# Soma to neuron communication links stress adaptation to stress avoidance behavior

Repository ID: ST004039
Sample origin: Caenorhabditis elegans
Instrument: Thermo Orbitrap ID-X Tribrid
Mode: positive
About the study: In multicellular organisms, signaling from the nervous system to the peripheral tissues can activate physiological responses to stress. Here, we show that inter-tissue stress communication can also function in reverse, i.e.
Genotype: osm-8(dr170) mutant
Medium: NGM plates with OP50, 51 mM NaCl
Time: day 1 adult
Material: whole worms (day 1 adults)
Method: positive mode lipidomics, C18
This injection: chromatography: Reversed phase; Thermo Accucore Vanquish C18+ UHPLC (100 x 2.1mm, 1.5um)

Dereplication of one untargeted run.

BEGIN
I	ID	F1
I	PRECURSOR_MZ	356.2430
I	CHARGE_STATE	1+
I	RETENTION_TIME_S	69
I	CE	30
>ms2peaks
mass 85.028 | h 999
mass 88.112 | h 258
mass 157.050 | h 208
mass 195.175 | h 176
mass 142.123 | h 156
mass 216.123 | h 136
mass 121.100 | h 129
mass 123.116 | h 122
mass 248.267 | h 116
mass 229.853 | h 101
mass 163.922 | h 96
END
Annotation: Ion formula C19H34NO5+; adduct and structure open.
Peak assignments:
- 216.123 C10H18NO4+ (C9H16O lost)
- 195.175 C13H23O+ (C6H11NO4 lost)
- 157.050 C7H9O4+ (C12H25NO lost)
- 123.116 C9H15+
- 121.100 C9H13+
- 88.112 C5H14N+
- 85.028 C4H5O2+

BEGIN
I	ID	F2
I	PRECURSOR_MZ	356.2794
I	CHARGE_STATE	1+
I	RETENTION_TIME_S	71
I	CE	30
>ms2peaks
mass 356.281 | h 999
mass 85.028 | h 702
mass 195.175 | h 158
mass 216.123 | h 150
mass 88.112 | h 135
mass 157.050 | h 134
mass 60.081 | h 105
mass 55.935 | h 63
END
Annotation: Ion formula C20H38NO4+; adduct and structure open.
Peak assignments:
- 356.281 C20H38NO4+ (precursor)
- 216.123 C10H18NO4+ (C10H20 lost)
- 195.175 C13H23O+ (C7H15NO3 lost)
- 157.050 C7H9O4+ (C13H29N lost)
- 88.112 C5H14N+
- 85.028 C4H5O2+
- 60.081 C3H10N+

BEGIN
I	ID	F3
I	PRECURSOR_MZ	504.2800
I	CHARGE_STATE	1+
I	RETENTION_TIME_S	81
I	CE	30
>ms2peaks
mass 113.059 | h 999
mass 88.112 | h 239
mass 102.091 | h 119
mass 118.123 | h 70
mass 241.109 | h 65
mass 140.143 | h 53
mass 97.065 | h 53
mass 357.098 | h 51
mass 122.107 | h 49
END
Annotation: Level 4: C24H42NO10+.
Peak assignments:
- 113.059 C6H9O2+
- 97.065 C6H9O+

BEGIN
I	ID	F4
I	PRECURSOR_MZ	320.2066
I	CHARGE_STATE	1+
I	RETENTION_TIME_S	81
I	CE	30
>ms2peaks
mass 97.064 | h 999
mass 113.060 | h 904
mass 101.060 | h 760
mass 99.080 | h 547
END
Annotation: Ion formula C15H30NO6+; adduct and structure open.
Peak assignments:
- 113.060 C6H9O2+
- 101.060 C5H9O2+
- 99.080 C6H11O+
- 97.064 C6H9O+

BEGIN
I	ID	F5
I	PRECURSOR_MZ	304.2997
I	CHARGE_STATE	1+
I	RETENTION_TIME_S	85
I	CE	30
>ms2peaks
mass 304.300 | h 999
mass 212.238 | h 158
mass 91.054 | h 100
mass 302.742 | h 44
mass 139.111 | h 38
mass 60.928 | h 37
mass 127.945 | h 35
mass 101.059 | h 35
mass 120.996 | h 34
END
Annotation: Ion formula C21H38N+; adduct and structure open. Class: Benzene and substituted derivatives.
Peak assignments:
- 304.300 C21H38N+ (precursor)
- 212.238 C14H30N+ (C7H8 lost)
- 91.054 C7H7+
